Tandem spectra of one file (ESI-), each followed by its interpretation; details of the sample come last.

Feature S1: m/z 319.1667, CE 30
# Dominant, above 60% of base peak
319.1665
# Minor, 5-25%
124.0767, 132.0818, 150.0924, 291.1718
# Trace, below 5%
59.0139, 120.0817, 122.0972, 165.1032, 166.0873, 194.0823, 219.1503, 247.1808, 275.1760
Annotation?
The ion is C17H23N2O4-. Confidence 0.99. tR 9.1 min.
Fragment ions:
m/z 319.1665 C17H23N2O4- (precursor)
m/z 291.1718 C16H23N2O3- (CO lost)
m/z 275.1760 C16H23N2O2- (CO2 lost)
m/z 247.1808 C15H23N2O- (C2O3 lost)
m/z 219.1503 C13H19N2O- (C4H4O3 lost)
m/z 194.0823 C10H12NO3- (C7H11NO lost)
m/z 166.0873 C9H12NO2- (C8H11NO2 lost)
m/z 165.1032 C9H13N2O- (C8H10O3 lost)
m/z 150.0924 C9H12NO- (C8H11NO3 lost)
m/z 132.0818 C9H10N- (C8H13NO4 lost)
m/z 124.0767 C7H10NO- (C10H13NO3 lost)
m/z 122.0972 C8H12N- (C9H11NO4 lost)
m/z 120.0817 C8H10N- (C9H13NO4 lost)
m/z 59.0139 C2H3O2-

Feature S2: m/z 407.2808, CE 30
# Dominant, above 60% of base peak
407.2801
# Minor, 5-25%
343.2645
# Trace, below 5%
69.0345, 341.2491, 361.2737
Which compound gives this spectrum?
The ion is C24H39O5-. Likely class: Steroids and steroid derivatives. Confidence 1.00. tR 9.1 min.
Fragment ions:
m/z 407.2801 C24H39O5- (precursor)
m/z 361.2737 C23H37O3- (CH2O2 lost)
m/z 343.2645 C23H35O2- (CH2O2 + H2O lost)
m/z 341.2491 C23H33O2- (CH6O3 lost)
m/z 69.0345 C4H5O-

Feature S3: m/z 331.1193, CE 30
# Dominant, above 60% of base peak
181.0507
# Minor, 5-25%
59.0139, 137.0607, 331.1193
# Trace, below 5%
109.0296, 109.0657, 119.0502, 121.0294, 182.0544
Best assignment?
C18H19O6-; most likely C18H20O6 as [M-H]-. No structure assigned. Confidence 0.98. tR 9.1 min.
Fragment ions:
m/z 331.1193 C18H19O6- (precursor)
m/z 181.0507 C9H9O4- (C9H10O2 lost)
m/z 137.0607 C8H9O2- (C10H10O4 lost)
m/z 59.0139 C2H3O2-

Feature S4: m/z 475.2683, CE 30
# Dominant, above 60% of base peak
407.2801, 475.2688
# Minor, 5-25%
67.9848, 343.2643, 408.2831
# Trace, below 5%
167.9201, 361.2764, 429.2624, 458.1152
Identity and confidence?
The ion is C25H40NaO7-. This ion alone may not settle the call. Confidence 0.97. tR 9.2 min.
Fragment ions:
m/z 475.2688 C25H40NaO7- (precursor)
m/z 407.2801 C24H39O5- (CHNaO2 lost)
m/z 343.2643 C23H35O2- (C2H5NaO5 lost)

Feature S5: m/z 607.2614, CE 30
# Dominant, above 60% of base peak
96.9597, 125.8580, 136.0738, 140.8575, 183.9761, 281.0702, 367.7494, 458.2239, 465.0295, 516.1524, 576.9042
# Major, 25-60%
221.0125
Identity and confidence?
Unassigned. tR 9.2 min.

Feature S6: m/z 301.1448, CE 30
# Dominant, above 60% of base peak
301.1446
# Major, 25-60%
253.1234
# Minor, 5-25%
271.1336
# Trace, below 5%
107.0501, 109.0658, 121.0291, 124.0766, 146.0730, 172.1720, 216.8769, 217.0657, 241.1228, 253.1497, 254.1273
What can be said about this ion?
Enterodiol, C18H22O4, [M-H]-, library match (level 2). SMILES OCC(Cc1cccc(O)c1)C(CO)Cc1cccc(O)c1. Class: Lignans, neolignans and related compounds / Dibenzylbutane lignans. tR 9.3 min.
Fragment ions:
m/z 301.1446 C18H21O4- (precursor)
m/z 271.1336 C17H19O3- (CH2O lost)
m/z 253.1234 C17H17O2- (CH4O2 lost)
m/z 241.1228 C16H17O2- (C2H4O2 lost)
m/z 121.0291 C7H5O2- (C11H16O2 lost)
m/z 109.0658 C7H9O- (C11H12O3 lost)
m/z 107.0501 C7H7O- from *Cc1cccc(O)c1

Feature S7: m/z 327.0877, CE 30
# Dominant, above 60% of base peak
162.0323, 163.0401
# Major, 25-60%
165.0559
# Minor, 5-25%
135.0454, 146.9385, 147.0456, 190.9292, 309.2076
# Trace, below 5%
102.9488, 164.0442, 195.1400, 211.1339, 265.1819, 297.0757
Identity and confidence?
The ion is C18H15O6-. Confidence 1.00. tR 9.3 min.
Fragment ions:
m/z 165.0559 C9H9O3- (C9H6O3 lost)
m/z 163.0401 C9H7O3- (C9H8O3 lost)
m/z 162.0323 C9H6O3-•
m/z 147.0456 C9H7O2- (C9H8O4 lost)
m/z 135.0454 C8H7O2- (C10H8O4 lost)

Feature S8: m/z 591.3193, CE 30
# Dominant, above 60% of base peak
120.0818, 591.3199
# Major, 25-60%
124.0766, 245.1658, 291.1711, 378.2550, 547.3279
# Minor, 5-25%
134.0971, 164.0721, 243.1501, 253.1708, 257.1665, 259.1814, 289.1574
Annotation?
C33H43N4O6-; most likely C33H44N4O6 as [M-H]-. No structure assigned. Likely class: Tetrapyrroles and derivatives. Confidence 0.99. tR 9.4 min.
Fragment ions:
m/z 591.3199 C33H43N4O6- (precursor)
m/z 547.3279 C32H43N4O4- (CO2 lost)
m/z 378.2550 C24H32N3O-
m/z 291.1711 C16H23N2O3-
m/z 289.1574 C19H19N3-•
m/z 259.1814 C16H23N2O-
m/z 257.1665 C16H21N2O-
m/z 253.1708 C17H21N2-
m/z 245.1658 C15H21N2O-
m/z 243.1501 C15H19N2O-
m/z 164.0721 C9H10NO2-
m/z 134.0971 C9H12N-
m/z 124.0766 C7H10NO-
m/z 120.0818 C8H10N-
Ranked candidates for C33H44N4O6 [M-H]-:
Urobilinogen, CCC1=C(C)C(Cc2[nH]c(Cc3[nH]c(CC4NC(=O)C(C)=C4CC)c(C)c3CCC(=O)O)c(CCC(=O)O)c2C)NC1=O 0.42
none of these 0.58

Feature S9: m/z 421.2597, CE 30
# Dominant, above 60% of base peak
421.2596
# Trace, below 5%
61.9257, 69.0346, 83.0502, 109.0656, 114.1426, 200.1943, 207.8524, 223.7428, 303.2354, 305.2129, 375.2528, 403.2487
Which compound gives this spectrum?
The ion is C24H37O6-. Confidence 0.99. tR 9.5 min.
Fragment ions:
m/z 421.2596 C24H37O6- (precursor)
m/z 403.2487 C24H35O5- (H2O lost)
m/z 375.2528 C23H35O4- (CH2O2 lost)
m/z 305.2129 C19H29O3- (C5H8O3 lost)
m/z 109.0656 C7H9O-
m/z 83.0502 C5H7O-
m/z 69.0346 C4H5O-

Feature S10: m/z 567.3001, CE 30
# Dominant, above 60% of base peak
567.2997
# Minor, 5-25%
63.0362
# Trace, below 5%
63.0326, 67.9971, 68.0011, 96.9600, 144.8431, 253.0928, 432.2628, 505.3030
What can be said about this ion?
Unknown. tR 9.6 min.

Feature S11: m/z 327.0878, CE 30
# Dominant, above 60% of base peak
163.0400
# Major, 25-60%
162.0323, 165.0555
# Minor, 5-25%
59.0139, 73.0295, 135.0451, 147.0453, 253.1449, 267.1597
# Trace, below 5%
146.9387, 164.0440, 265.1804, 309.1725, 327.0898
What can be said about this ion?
The ion is C18H15O6-. Confidence 1.00. tR 9.6 min.
Fragment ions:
m/z 327.0898 C18H15O6- (precursor)
m/z 165.0555 C9H9O3- (C9H6O3 lost)
m/z 163.0400 C9H7O3- (C9H8O3 lost)
m/z 162.0323 C9H6O3-•
m/z 147.0453 C9H7O2- (C9H8O4 lost)
m/z 135.0451 C8H7O2- (C10H8O4 lost)
m/z 73.0295 C3H5O2-
m/z 59.0139 C2H3O2-

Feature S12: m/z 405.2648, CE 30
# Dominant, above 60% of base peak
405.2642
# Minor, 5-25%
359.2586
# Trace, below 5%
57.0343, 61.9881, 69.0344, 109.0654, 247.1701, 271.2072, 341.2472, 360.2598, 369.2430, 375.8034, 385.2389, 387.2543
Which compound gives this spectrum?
The ion is C24H37O5-. Likely class: Steroids and steroid derivatives. Confidence 1.00. tR 9.9 min.
Fragment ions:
m/z 405.2642 C24H37O5- (precursor)
m/z 387.2543 C24H35O4- (H2O lost)
m/z 369.2430 C24H33O3- (2 H2O lost)
m/z 359.2586 C23H35O3- (CH2O2 lost)
m/z 341.2472 C23H33O2- (CH2O2 + H2O lost)
m/z 271.2072 C19H27O- (C5H10O4 lost)
m/z 247.1701 C16H23O2- (C8H14O3 lost)
m/z 109.0654 C7H9O-
m/z 69.0344 C4H5O-
m/z 57.0343 C3H5O-

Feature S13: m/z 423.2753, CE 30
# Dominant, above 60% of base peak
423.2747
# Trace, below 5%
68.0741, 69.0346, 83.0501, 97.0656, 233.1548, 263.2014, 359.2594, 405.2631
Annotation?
The ion is C24H39O6-. Likely class: Steroids and steroid derivatives. Confidence 1.00. tR 9.9 min.
Fragment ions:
m/z 423.2747 C24H39O6- (precursor)
m/z 405.2631 C24H37O5- (H2O lost)
m/z 359.2594 C23H35O3- (CH2O2 + H2O lost)
m/z 263.2014 C17H27O2- (C7H12O4 lost)
m/z 233.1548 C15H21O2- (C9H18O4 lost)
m/z 97.0656 C6H9O-
m/z 83.0501 C5H7O-
m/z 69.0346 C4H5O-

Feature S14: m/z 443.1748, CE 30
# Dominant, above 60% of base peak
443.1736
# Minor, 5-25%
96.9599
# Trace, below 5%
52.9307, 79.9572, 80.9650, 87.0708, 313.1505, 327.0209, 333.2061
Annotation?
The ion is C21H31O8S-. Likely class: Steroids and steroid derivatives. Confidence 0.96. tR 10.0 min.
Fragment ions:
m/z 443.1736 C21H31O8S- (precursor)
m/z 333.2061 C20H29O4- (CH2O4S lost)
m/z 96.9599 HO4S-
m/z 80.9650 HO3S-

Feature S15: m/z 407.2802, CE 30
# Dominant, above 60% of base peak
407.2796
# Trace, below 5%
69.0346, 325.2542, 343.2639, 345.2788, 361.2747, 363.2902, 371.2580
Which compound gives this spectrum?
The ion is C24H39O5-. Likely class: Steroids and steroid derivatives. Confidence 1.00. tR 10.1 min.
Fragment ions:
m/z 407.2796 C24H39O5- (precursor)
m/z 371.2580 C24H35O3- (2 H2O lost)
m/z 363.2902 C23H39O3- (CO2 lost)
m/z 361.2747 C23H37O3- (CH2O2 lost)
m/z 345.2788 C23H37O2- (CH2O3 lost)
m/z 343.2639 C23H35O2- (CH2O2 + H2O lost)
m/z 325.2542 C23H33O- (CH6O4 lost)
m/z 69.0346 C4H5O-

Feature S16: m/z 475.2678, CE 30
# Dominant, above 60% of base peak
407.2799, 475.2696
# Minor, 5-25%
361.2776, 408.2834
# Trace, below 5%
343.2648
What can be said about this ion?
The ion is C25H40NaO7-. This ion alone may not settle the call. Confidence 0.97. tR 10.1 min.
Fragment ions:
m/z 475.2696 C25H40NaO7- (precursor)
m/z 407.2799 C24H39O5- (CHNaO2 lost)

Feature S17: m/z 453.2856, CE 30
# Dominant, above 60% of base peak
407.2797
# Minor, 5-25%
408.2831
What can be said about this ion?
The ion is C25H41O7-. Likely class: Steroids and steroid derivatives. Confidence 0.99. tR 10.1 min.
Fragment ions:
m/z 407.2797 C24H39O5- (CH2O2 lost)

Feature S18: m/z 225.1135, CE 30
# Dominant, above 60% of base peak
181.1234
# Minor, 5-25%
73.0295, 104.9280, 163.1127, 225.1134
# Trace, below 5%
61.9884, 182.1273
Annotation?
C12H17O4-; most likely C12H18O4 as [M-H]-. No structure assigned. Confidence 1.00. tR 10.2 min.
Fragment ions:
m/z 225.1134 C12H17O4- (precursor)
m/z 181.1234 C11H17O2- (CO2 lost)
m/z 163.1127 C11H15O- (CH2O3 lost)
m/z 73.0295 C3H5O2- (C9H12O2 lost)
Ranked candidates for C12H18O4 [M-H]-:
2,9-dimethyldec-5-ynedioic acid, CC(CCC#CCCC(C)C(=O)O)C(=O)O 0.15
none of these 0.85

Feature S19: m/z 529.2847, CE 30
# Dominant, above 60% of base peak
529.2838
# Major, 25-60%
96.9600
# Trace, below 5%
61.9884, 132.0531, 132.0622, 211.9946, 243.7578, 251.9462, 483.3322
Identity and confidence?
No annotation. tR 10.2 min.

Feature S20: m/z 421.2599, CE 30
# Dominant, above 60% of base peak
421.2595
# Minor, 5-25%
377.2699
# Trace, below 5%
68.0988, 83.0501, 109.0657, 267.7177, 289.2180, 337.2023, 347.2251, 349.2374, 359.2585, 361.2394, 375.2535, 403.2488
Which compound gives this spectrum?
The ion is C24H37O6-. Confidence 1.00. tR 10.3 min.
Fragment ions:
m/z 421.2595 C24H37O6- (precursor)
m/z 403.2488 C24H35O5- (H2O lost)
m/z 377.2699 C23H37O4- (CO2 lost)
m/z 375.2535 C23H35O4- (CH2O2 lost)
m/z 359.2585 C23H35O3- (CH2O3 lost)
m/z 349.2374 C21H33O4- (C3H4O2 lost)
m/z 337.2023 C19H29O5- (C5H8O lost)
m/z 109.0657 C7H9O-
m/z 83.0501 C5H7O-

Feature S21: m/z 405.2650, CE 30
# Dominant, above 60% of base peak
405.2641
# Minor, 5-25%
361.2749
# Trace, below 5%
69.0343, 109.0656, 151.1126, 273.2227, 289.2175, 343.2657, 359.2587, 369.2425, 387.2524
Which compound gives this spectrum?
The ion is C24H37O5-. Likely class: Steroids and steroid derivatives. Confidence 1.00. tR 10.5 min.
Fragment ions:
m/z 405.2641 C24H37O5- (precursor)
m/z 387.2524 C24H35O4- (H2O lost)
m/z 369.2425 C24H33O3- (2 H2O lost)
m/z 361.2749 C23H37O3- (CO2 lost)
m/z 359.2587 C23H35O3- (CH2O2 lost)
m/z 289.2175 C19H29O2- (C5H8O3 lost)
m/z 273.2227 C19H29O- (C5H8O4 lost)
m/z 151.1126 C10H15O-
m/z 109.0656 C7H9O-
m/z 69.0343 C4H5O-

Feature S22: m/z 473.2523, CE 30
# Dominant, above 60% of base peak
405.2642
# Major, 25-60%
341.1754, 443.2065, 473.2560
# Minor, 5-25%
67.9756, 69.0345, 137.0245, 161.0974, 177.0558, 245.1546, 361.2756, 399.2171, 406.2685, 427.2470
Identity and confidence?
The ion is C25H38NaO7-. This ion alone may not settle the call. Confidence 0.98. tR 10.6 min.
Fragment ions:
m/z 473.2560 C25H38NaO7- (precursor)
m/z 427.2470 C24H36NaO5- (CH2O2 lost)
m/z 405.2642 C24H37O5- (CHNaO2 lost)
m/z 399.2171 C24H31O5- (CH7NaO2 lost)
m/z 361.2756 C23H37O3- (C2HNaO4 lost)
m/z 245.1546 C16H21O2-
m/z 177.0558 C10H9O3-
m/z 161.0974 C11H13O-
m/z 137.0245 C7H5O3-
m/z 69.0345 C4H5O-

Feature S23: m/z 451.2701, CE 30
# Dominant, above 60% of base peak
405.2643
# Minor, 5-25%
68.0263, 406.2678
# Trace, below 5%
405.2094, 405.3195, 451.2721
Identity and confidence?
The ion is C25H39O7-. Likely class: Steroids and steroid derivatives. Confidence 0.98. tR 10.7 min.
Fragment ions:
m/z 451.2721 C25H39O7- (precursor)
m/z 405.2643 C24H37O5- (CH2O2 lost)

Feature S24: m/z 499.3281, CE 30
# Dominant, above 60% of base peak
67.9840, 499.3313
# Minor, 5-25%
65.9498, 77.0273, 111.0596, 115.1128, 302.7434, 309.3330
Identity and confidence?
Unassigned. tR 10.8 min.

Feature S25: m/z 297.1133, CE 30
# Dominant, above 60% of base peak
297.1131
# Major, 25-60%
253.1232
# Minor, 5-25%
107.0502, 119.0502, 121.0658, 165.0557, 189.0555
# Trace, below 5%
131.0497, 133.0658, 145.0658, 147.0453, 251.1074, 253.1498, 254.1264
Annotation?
[M-H]- of Enterolactone (C18H18O4); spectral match. O=C1OCC(Cc2cccc(O)c2)C1Cc1cccc(O)c1. Belongs to Lignans, neolignans and related compounds / Furanoid lignans. tR 10.9 min.
Fragment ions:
m/z 297.1131 C18H17O4- (precursor)
m/z 253.1232 C17H17O2- (CO2 lost)
m/z 251.1074 C17H15O2- (CH2O2 lost)
m/z 189.0555 C11H9O3- (C7H8O lost)
m/z 165.0557 C9H9O3- (C9H8O lost)
m/z 147.0453 C9H7O2- (C9H10O2 lost)
m/z 145.0658 C10H9O- (C8H8O3 lost)
m/z 133.0658 C9H9O- (C9H8O3 lost)
m/z 131.0497 C9H7O- (C9H10O3 lost)
m/z 121.0658 C8H9O- (C10H8O3 lost)
m/z 119.0502 C8H7O- (C10H10O3 lost)
m/z 107.0502 C7H7O- from *Cc1cccc(O)c1

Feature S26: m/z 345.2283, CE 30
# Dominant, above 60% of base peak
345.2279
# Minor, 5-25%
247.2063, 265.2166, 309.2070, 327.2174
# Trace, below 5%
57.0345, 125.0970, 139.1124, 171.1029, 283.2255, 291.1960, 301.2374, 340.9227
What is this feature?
C18H33O6-; most likely C18H34O6 as [M-H]-. No structure assigned. Likely class: Fatty Acyls. Confidence 1.00. tR 10.9 min.
Fragment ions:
m/z 345.2279 C18H33O6- (precursor)
m/z 327.2174 C18H31O5- (H2O lost)
m/z 309.2070 C18H29O4- (2 H2O lost)
m/z 301.2374 C17H33O4- (CO2 lost)
m/z 291.1960 C18H27O3- (3 H2O lost)
m/z 265.2166 C17H29O2- (CH4O4 lost)
m/z 247.2063 C17H27O- (CH6O5 lost)
m/z 171.1029 C9H15O3- (C9H18O3 lost)
m/z 139.1124 C9H15O-
m/z 125.0970 C8H13O-
m/z 57.0345 C3H5O-
Ranked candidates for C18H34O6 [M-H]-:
Phloionic acid, O=C(O)CCCCCCCC(O)C(O)CCCCCCCC(=O)O 0.30
O=C(O)CCCCCCCCC(O)C(O)CCCCCCC(=O)O (in silico) 0.03
none of these 0.67

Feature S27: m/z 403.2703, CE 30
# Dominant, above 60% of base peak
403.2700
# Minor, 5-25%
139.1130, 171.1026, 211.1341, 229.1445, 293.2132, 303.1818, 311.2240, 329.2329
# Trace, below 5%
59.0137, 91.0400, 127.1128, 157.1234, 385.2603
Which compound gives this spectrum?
The ion is C21H39O7-. Likely class: Fatty Acyls. Confidence 1.00. tR 10.9 min.
Fragment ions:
m/z 403.2700 C21H39O7- (precursor)
m/z 385.2603 C21H37O6- (H2O lost)
m/z 329.2329 C18H33O5- (C3H6O2 lost)
m/z 303.1818 C15H27O6- (C6H12O lost)
m/z 229.1445 C12H21O4- (C9H18O3 lost)
m/z 211.1341 C12H19O3- (C9H20O4 lost)
m/z 171.1026 C9H15O3-
m/z 157.1234 C9H17O2-
m/z 139.1130 C9H15O-
m/z 127.1128 C8H15O-
m/z 91.0400 C3H7O3-
m/z 59.0137 C2H3O2-

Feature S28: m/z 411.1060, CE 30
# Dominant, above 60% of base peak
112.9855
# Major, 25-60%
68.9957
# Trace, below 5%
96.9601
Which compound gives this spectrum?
No confident match or formula. tR 11.0 min.

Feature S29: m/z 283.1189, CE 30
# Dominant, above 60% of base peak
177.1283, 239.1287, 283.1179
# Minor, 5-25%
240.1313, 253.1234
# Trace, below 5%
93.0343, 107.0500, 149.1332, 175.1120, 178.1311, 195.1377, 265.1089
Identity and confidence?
C14H19O6-; most likely C14H20O6 as [M-H]-. No structure assigned. Confidence 0.97. tR 11.1 min.
Fragment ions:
m/z 283.1179 C14H19O6- (precursor)
m/z 239.1287 C13H19O4- (CO2 lost)
m/z 177.1283 C12H17O- (C2H2O5 lost)
m/z 93.0343 C6H5O- (C8H14O5 lost)
Ranked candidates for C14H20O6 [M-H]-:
Cc1c(CCCC(C)O)oc(CCC(=O)O)c1C(=O)O 0.15
Rhytismatone A, CCCCCCCC(O)=C1C(=O)CC(C(=O)O)OC1=O 0.14
CCCCCCC1OC(=O)C2C(CC(=O)O)C(=O)OC12 (in silico) 0.06
none of these 0.65

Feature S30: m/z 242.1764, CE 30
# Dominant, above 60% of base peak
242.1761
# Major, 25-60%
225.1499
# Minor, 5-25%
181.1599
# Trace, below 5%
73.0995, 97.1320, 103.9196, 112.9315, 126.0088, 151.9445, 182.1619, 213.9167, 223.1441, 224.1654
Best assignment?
C13H24NO3-; most likely C13H25NO3 as [M-H]-. No structure assigned. Likely class: Fatty Acyls. Confidence 0.97. tR 11.1 min.
Fragment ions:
m/z 242.1761 C13H24NO3- (precursor)
m/z 225.1499 C13H21O3- (NH3 lost)
m/z 224.1654 C13H22NO2- (H2O lost)
m/z 181.1599 C12H21O- (CH3NO2 lost)
Ranked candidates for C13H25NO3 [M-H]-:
13-amino-13-oxotridecanoic acid, NC(=O)CCCCCCCCCCCC(=O)O (in silico) 0.17
none of these 0.83

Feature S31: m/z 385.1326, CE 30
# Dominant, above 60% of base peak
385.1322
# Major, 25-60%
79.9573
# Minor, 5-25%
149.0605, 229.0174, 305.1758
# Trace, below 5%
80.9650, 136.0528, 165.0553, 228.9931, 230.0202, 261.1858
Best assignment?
C18H25O7S-; most likely C18H26O7S as [M-H]-. No structure assigned. Likely class: Benzopyrans. Confidence 0.99. tR 11.1 min.
Fragment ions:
m/z 385.1322 C18H25O7S- (precursor)
m/z 305.1758 C18H25O4- (SO3 lost)
m/z 261.1858 C17H25O2- (CO5S lost)
m/z 229.0174 C9H9O5S- (C9H16O2 lost)
m/z 165.0553 C9H9O3-
m/z 149.0605 C9H9O2-
m/z 136.0528 C8H8O2-•
m/z 80.9650 HO3S-
Ranked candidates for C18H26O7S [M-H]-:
Cc1c(OS(=O)(=O)O)cc2c(c1C)OC(C)(CCCC(C)C(=O)O)CC2 (in silico) 0.20
none of these 0.80

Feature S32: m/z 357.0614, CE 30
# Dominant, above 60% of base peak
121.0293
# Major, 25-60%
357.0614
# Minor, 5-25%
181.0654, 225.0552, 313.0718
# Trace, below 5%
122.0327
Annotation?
C18H13O8-; most likely C18H14O8 as [M-H]-. No structure assigned. Confidence 0.98. tR 11.1 min.
Fragment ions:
m/z 357.0614 C18H13O8- (precursor)
m/z 313.0718 C17H13O6- (CO2 lost)
m/z 225.0552 C14H9O3- (C4H4O5 lost)
m/z 181.0654 C13H9O- (C5H4O7 lost)
m/z 121.0293 C7H5O2-
Ranked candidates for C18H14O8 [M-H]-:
4-[2-(4-carboxybenzoyl)oxyethoxycarbonyl]benzoic acid, O=C(O)c1ccc(C(=O)OCCOC(=O)c2ccc(C(=O)O)cc2)cc1 0.30
3-[2-(3-carboxybenzoyl)oxyethoxycarbonyl]benzoic acid, O=C(O)c1cccc(C(=O)OCCOC(=O)c2cccc(C(=O)O)c2)c1 0.05
none of these 0.65

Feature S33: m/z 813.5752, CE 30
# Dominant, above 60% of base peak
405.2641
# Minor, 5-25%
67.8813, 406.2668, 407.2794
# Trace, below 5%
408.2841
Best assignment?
No annotation. tR 11.1 min.

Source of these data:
Acquired on: Thermo Scientific Q Exactive Plus
